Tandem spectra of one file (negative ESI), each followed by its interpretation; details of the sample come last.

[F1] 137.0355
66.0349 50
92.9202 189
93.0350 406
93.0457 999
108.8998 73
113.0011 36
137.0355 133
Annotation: C6H5N2O2-; most likely C6H6N2O2 as [M-H]-. No structure assigned. (p = 0.97). It comes off at 94 s. Energy setting: 57.
Ranked candidates for C6H6N2O2 [M-H]-: Urocanic acid, O=C(O)C=Cc1cnc[nH]1: 0.17; 1H-1,3-diazepine-7-carboxylic acid, O=C(O)C1=CC=CN=CN1: 0.04; 2-aminonicotinic acid, Nc1ncccc1C(=O)O: 0.03; other: 0.76

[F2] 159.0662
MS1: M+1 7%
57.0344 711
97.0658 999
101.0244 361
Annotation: The ion is C7H11O4-. (p = 1.00). It comes off at 96 s. Energy setting: 57.

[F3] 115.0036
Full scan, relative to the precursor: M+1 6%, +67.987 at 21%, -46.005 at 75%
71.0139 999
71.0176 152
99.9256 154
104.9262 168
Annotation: The ion is C4H3O4-. (p = 1.00). It comes off at 98 s. Energy setting: 57.

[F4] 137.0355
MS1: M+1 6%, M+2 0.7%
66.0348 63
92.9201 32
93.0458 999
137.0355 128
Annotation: Fragments: 93.0458 C5H5N2-, 66.0348 C4H4N-. C6H5N2O2-; most likely C6H6N2O2 as [M-H]-. No structure assigned. (p = 0.98). It comes off at 98 s. Energy setting: 57.
Ranked candidates for C6H6N2O2 [M-H]-: Urocanic acid, O=C(O)C=Cc1cnc[nH]1: 0.22; 2-aminonicotinic acid, Nc1ncccc1C(=O)O: 0.06; 2-(2H-pyrimidin-5-ylidene)acetic acid, O=C(O)C=C1C=NCN=C1: 0.05; 1H-1,4-diazepine-2-carboxylic acid, O=C(O)C1=CN=CC=CN1: 0.04; other: 0.63

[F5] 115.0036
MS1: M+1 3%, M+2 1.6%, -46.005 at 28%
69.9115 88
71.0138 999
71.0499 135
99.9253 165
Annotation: The ion is C4H3O4-. (p = 1.00). It comes off at 102 s. Energy setting: 57.

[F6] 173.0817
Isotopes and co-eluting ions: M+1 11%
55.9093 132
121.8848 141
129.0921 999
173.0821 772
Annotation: C8H13O4-; most likely C8H14O4 as [M-H]-. No structure assigned. (p = 0.91). It comes off at 107 s. Energy setting: 57.
Ranked candidates for C8H14O4 [M-H]-: 2-Propylglutaric acid, CCCC(CCC(=O)O)C(=O)O: 0.28; 2-Ethyladipic acid, CCC(CCCC(=O)O)C(=O)O: 0.03; other: 0.69

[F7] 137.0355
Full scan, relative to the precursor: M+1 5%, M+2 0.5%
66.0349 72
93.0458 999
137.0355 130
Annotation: Main product ions: 93.0458 C5H5N2-, 66.0349 C4H4N-. C6H5N2O2-; most likely C6H6N2O2 as [M-H]-. No structure assigned. (p = 0.98). It comes off at 107 s. Energy setting: 57.
Ranked candidates for C6H6N2O2 [M-H]-: 2-aminonicotinic acid, Nc1ncccc1C(=O)O: 0.30; Urocanic acid, O=C(O)C=Cc1cnc[nH]1: 0.09; 6-aminonicotinic acid, Nc1ccc(C(=O)O)cn1: 0.06; other: 0.55

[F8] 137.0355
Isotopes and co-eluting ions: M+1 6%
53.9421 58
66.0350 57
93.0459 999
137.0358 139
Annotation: Fragment formulas: 93.0459 C5H5N2-, 66.0350 C4H4N-. C6H5N2O2-; most likely C6H6N2O2 as [M-H]-. No structure assigned. (p = 0.98). It comes off at 112 s. Energy setting: 57.
Ranked candidates for C6H6N2O2 [M-H]-: 2-aminonicotinic acid, Nc1ncccc1C(=O)O: 0.33; Urocanic acid, O=C(O)C=Cc1cnc[nH]1: 0.07; 6-aminonicotinic acid, Nc1ccc(C(=O)O)cn1: 0.06; other: 0.54

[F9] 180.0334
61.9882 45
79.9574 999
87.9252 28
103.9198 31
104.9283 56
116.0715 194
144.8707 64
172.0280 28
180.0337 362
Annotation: C5H10NO4S-; most likely C5H11NO4S as [M-H]-. No structure assigned. (p = 0.98). It comes off at 127 s. Energy setting: 57.
Ranked candidates for C5H11NO4S [M-H]-: CC(C)C(N)C(=O)S(=O)(=O)O (in silico): 0.14; diethylamino(oxo)methanesulfonic acid, CCN(CC)C(=O)S(=O)(=O)O: 0.13; Acamprosate, CC(=O)NCCCS(=O)(=O)O: 0.04; other: 0.69

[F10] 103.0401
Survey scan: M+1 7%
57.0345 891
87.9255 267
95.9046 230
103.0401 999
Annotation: The ion is C4H7O3-. (p = 1.00). It comes off at 139 s. Energy setting: 57.

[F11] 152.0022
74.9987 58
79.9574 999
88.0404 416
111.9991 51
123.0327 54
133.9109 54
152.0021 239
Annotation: C3H6NO4S-; most likely C3H7NO4S as [M-H]-. No structure assigned. (p = 0.91). It comes off at 160 s. Energy setting: 57.

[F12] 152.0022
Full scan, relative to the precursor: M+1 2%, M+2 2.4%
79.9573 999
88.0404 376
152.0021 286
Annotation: C3H6NO4S-; most likely C3H7NO4S as [M-H]-. No structure assigned. (p = 0.99). It comes off at 170 s. Energy setting: 57.
Ranked candidates for C3H7NO4S [M-H]-: 2-amino-1-oxopropane-1-sulfonic acid, CC(N)C(=O)S(=O)(=O)O: 0.32; dimethylamino(oxo)methanesulfonic acid, CN(C)C(=O)S(=O)(=O)O: 0.13; 2-(methylamino)-2-oxoethanesulfonic acid, CNC(=O)CS(=O)(=O)O: 0.07; other: 0.48

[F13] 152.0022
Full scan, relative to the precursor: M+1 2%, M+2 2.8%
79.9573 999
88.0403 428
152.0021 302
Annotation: C3H6NO4S-; most likely C3H7NO4S as [M-H]-. No structure assigned. (p = 0.92). It comes off at 174 s. Energy setting: 57.

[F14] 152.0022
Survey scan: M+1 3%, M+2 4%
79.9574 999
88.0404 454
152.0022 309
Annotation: C3H6NO4S-; most likely C3H7NO4S as [M-H]-. No structure assigned. (p = 0.99). It comes off at 187 s. Energy setting: 57.
Ranked candidates for C3H7NO4S [M-H]-: 2-amino-1-oxopropane-1-sulfonic acid, CC(N)C(=O)S(=O)(=O)O: 0.22; dimethylamino(oxo)methanesulfonic acid, CN(C)C(=O)S(=O)(=O)O: 0.11; 2-(methylamino)-2-oxoethanesulfonic acid, CNC(=O)CS(=O)(=O)O: 0.06; other: 0.61

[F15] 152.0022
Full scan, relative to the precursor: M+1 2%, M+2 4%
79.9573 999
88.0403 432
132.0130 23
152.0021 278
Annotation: C3H6NO4S-; most likely C3H7NO4S as [M-H]-. No structure assigned. (p = 0.99). It comes off at 195 s. Energy setting: 57.
Ranked candidates for C3H7NO4S [M-H]-: 2-amino-1-oxopropane-1-sulfonic acid, CC(N)C(=O)S(=O)(=O)O: 0.32; dimethylamino(oxo)methanesulfonic acid, CN(C)C(=O)S(=O)(=O)O: 0.13; 2-(methylamino)-2-oxoethanesulfonic acid, CNC(=O)CS(=O)(=O)O: 0.07; other: 0.48

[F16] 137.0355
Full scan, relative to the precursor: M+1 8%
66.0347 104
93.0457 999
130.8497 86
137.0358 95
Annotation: Main product ions: 93.0457 C5H5N2-, 66.0347 C4H4N-. C6H5N2O2-; most likely C6H6N2O2 as [M-H]-. No structure assigned. (p = 0.98). It comes off at 205 s. Energy setting: 57.
Ranked candidates for C6H6N2O2 [M-H]-: 2-aminonicotinic acid, Nc1ncccc1C(=O)O: 0.33; Urocanic acid, O=C(O)C=Cc1cnc[nH]1: 0.09; 6-aminonicotinic acid, Nc1ccc(C(=O)O)cn1: 0.07; other: 0.51

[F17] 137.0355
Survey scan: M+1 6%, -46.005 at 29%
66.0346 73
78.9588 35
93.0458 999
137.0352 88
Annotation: The ion is C6H5N2O2-. (p = 1.00). It comes off at 214 s. Energy setting: 57.

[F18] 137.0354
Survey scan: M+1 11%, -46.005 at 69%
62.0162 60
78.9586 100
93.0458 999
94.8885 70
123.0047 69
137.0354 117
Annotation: The ion is C6H5N2O2-. (p = 1.00). It comes off at 218 s. Energy setting: 57.

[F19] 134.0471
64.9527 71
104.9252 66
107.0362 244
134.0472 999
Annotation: C5H4N5-; most likely C5H5N5 as [M-H]-. No structure assigned. (p = 0.98). It comes off at 234 s. Energy setting: 57.
Ranked candidates for C5H5N5 [M-H]-: Adenine, Nc1nc[nH]c2ncnc1-2: 0.48; 1H-Pyrazolo[3,4-d]pyrimidin-4-amine, Nc1ncnc2[nH]ncc12: 0.04; other: 0.48

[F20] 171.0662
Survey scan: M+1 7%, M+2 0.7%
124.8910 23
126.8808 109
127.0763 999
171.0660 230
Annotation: C8H11O4-; most likely C8H12O4 as [M-H]-. No structure assigned. (p = 0.99). It comes off at 276 s. Energy setting: 57.
Ranked candidates for C8H12O4 [M-H]-: 1,4-Cyclohexanedicarboxylic acid, O=C(O)C1CCC(C(=O)O)CC1: 0.31; 1,3-Cyclohexanedicarboxylic acid, O=C(O)C1CCCC(C(=O)O)C1: 0.06; cyclohexane-1,1-dicarboxylic acid, O=C(O)C1(C(=O)O)CCCCC1: 0.05; 1,2-Cyclohexanedicarboxylic acid, O=C(O)C1CCCCC1C(=O)O: 0.04; other: 0.54

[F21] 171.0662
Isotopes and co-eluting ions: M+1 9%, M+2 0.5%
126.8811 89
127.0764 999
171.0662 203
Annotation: C8H11O4-; most likely C8H12O4 as [M-H]-. No structure assigned. (p = 0.99). It comes off at 284 s. Energy setting: 57.

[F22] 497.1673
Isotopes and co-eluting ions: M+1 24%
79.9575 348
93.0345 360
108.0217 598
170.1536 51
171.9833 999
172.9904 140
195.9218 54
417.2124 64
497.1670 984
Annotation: C24H33O7S2-; most likely C24H34O7S2 as [M-H]-. No structure assigned. Likely class: Benzene and substituted derivatives. (p = 0.99). It comes off at 315 s. Energy setting: 57.
Ranked candidates for C24H34O7S2 [M-H]-: 4-dodecyl-2-(4-sulfophenoxy)benzenesulfonic acid, CCCCCCCCCCCCc1ccc(S(=O)(=O)O)c(Oc2ccc(S(=O)(=O)O)cc2)c1: 0.22; 2-dodecyl-4-(4-sulfophenoxy)benzenesulfonic acid, CCCCCCCCCCCCc1cc(Oc2ccc(S(=O)(=O)O)cc2)ccc1S(=O)(=O)O: 0.07; 2-dodecyl-6-(4-sulfophenoxy)benzenesulfonic acid, CCCCCCCCCCCCc1cccc(Oc2ccc(S(=O)(=O)O)cc2)c1S(=O)(=O)O: 0.07; 2-dodecyl-3-(2-sulfophenoxy)benzenesulfonic acid, CCCCCCCCCCCCc1c(Oc2ccccc2S(=O)(=O)O)cccc1S(=O)(=O)O: 0.05; 5-dodecyl-2-(4-sulfophenoxy)benzenesulfonic acid, CCCCCCCCCCCCc1ccc(Oc2ccc(S(=O)(=O)O)cc2)c(S(=O)(=O)O)c1: 0.04; other: 0.55

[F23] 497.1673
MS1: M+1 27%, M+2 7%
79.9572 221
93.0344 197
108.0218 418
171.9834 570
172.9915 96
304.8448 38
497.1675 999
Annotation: Assigned ions: 172.9915 C6H5O4S-, 93.0344 C6H5O-. C24H33O7S2-; most likely C24H34O7S2 as [M-H]-. No structure assigned. Likely class: Benzene and substituted derivatives. (p = 0.99). It comes off at 324 s. Energy setting: 57.
Ranked candidates for C24H34O7S2 [M-H]-: 4-dodecyl-2-(4-sulfophenoxy)benzenesulfonic acid, CCCCCCCCCCCCc1ccc(S(=O)(=O)O)c(Oc2ccc(S(=O)(=O)O)cc2)c1: 0.22; 2-dodecyl-4-(4-sulfophenoxy)benzenesulfonic acid, CCCCCCCCCCCCc1cc(Oc2ccc(S(=O)(=O)O)cc2)ccc1S(=O)(=O)O: 0.07; 2-dodecyl-6-(4-sulfophenoxy)benzenesulfonic acid, CCCCCCCCCCCCc1cccc(Oc2ccc(S(=O)(=O)O)cc2)c1S(=O)(=O)O: 0.07; 2-dodecyl-3-(2-sulfophenoxy)benzenesulfonic acid, CCCCCCCCCCCCc1c(Oc2ccccc2S(=O)(=O)O)cccc1S(=O)(=O)O: 0.05; 5-dodecyl-2-(4-sulfophenoxy)benzenesulfonic acid, CCCCCCCCCCCCc1ccc(Oc2ccc(S(=O)(=O)O)cc2)c(S(=O)(=O)O)c1: 0.04; other: 0.55

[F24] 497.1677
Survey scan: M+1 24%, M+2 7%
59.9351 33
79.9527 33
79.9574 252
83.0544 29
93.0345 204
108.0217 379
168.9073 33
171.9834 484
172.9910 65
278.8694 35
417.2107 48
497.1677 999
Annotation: Fragment formulas: 417.2107 C24H33O4S-, 172.9910 C6H5O4S-, 93.0345 C6H5O-. C24H33O7S2-; most likely C24H34O7S2 as [M-H]-. No structure assigned. Likely class: Benzene and substituted derivatives. (p = 0.96). It comes off at 332 s. Energy setting: 57.
Ranked candidates for C24H34O7S2 [M-H]-: 4-dodecyl-2-(4-sulfophenoxy)benzenesulfonic acid, CCCCCCCCCCCCc1ccc(S(=O)(=O)O)c(Oc2ccc(S(=O)(=O)O)cc2)c1: 0.22; 2-dodecyl-4-(4-sulfophenoxy)benzenesulfonic acid, CCCCCCCCCCCCc1cc(Oc2ccc(S(=O)(=O)O)cc2)ccc1S(=O)(=O)O: 0.07; 2-dodecyl-6-(4-sulfophenoxy)benzenesulfonic acid, CCCCCCCCCCCCc1cccc(Oc2ccc(S(=O)(=O)O)cc2)c1S(=O)(=O)O: 0.07; 2-dodecyl-3-(2-sulfophenoxy)benzenesulfonic acid, CCCCCCCCCCCCc1c(Oc2ccccc2S(=O)(=O)O)cccc1S(=O)(=O)O: 0.05; 5-dodecyl-2-(4-sulfophenoxy)benzenesulfonic acid, CCCCCCCCCCCCc1ccc(Oc2ccc(S(=O)(=O)O)cc2)c(S(=O)(=O)O)c1: 0.04; other: 0.55

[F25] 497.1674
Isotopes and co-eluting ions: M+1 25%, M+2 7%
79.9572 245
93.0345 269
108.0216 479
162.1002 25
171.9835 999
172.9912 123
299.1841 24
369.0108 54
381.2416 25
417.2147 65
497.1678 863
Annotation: Main product ions: 369.0108 C15H13O7S2-, 172.9912 C6H5O4S-, 93.0345 C6H5O-. C24H33O7S2-; most likely C24H34O7S2 as [M-H]-. No structure assigned. Likely class: Benzene and substituted derivatives. (p = 0.99). It comes off at 336 s. Energy setting: 57.
Ranked candidates for C24H34O7S2 [M-H]-: 4-dodecyl-2-(4-sulfophenoxy)benzenesulfonic acid, CCCCCCCCCCCCc1ccc(S(=O)(=O)O)c(Oc2ccc(S(=O)(=O)O)cc2)c1: 0.22; 2-dodecyl-4-(4-sulfophenoxy)benzenesulfonic acid, CCCCCCCCCCCCc1cc(Oc2ccc(S(=O)(=O)O)cc2)ccc1S(=O)(=O)O: 0.07; 2-dodecyl-6-(4-sulfophenoxy)benzenesulfonic acid, CCCCCCCCCCCCc1cccc(Oc2ccc(S(=O)(=O)O)cc2)c1S(=O)(=O)O: 0.07; 2-dodecyl-3-(2-sulfophenoxy)benzenesulfonic acid, CCCCCCCCCCCCc1c(Oc2ccccc2S(=O)(=O)O)cccc1S(=O)(=O)O: 0.05; 5-dodecyl-2-(4-sulfophenoxy)benzenesulfonic acid, CCCCCCCCCCCCc1ccc(Oc2ccc(S(=O)(=O)O)cc2)c(S(=O)(=O)O)c1: 0.04; other: 0.55

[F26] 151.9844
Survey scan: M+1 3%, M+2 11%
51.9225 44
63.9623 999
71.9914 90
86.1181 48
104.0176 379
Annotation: Peaks explained: 104.0176 C3H6NOS-, 71.9914 C2H2NS-. C3H6NO2S2-; most likely C3H7NO2S2 as [M-H]-. No structure assigned. (p = 0.79). It comes off at 337 s. Energy setting: 57.
Ranked candidates for C3H7NO2S2 [M-H]-: dimethylamino(sulfanylidene)methanesulfinic acid, CN(C)C(=S)S(=O)O: 0.41; other: 0.59

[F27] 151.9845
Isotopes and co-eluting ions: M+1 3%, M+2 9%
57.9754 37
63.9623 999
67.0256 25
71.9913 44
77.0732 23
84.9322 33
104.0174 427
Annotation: Fragment formulas: 104.0174 C3H6NOS-, 71.9913 C2H2NS-. C3H6NO2S2-; most likely C3H7NO2S2 as [M-H]-. No structure assigned. (p = 0.79). It comes off at 345 s. Energy setting: 57.
Ranked candidates for C3H7NO2S2 [M-H]-: dimethylamino(sulfanylidene)methanesulfinic acid, CN(C)C(=S)S(=O)O: 0.41; other: 0.59

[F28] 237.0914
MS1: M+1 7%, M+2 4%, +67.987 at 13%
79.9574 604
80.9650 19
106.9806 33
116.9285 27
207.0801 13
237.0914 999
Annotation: Neutral losses: CH2O (formaldehyde) to 207.0801. 4-(2-Hydroxyethyl)-1-piperazineethanesulfonic acid, C8H18N2O4S, [M-H]-, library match (level 2). SMILES O=S(=O)([O-])CCN1CC[NH+](CCO)CC1. Compound class: Diazinanes. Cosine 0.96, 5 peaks. It comes off at 479 s. Energy setting: 57.

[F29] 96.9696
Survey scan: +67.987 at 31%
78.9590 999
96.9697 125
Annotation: The ion is H2O4P-. Possibly formed in the source. (p = 0.95). It comes off at 483 s. Energy setting: 57.

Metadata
MS platform: Thermo Q Exactive HF hybrid Orbitrap
This injection: run type: blank
Dataset: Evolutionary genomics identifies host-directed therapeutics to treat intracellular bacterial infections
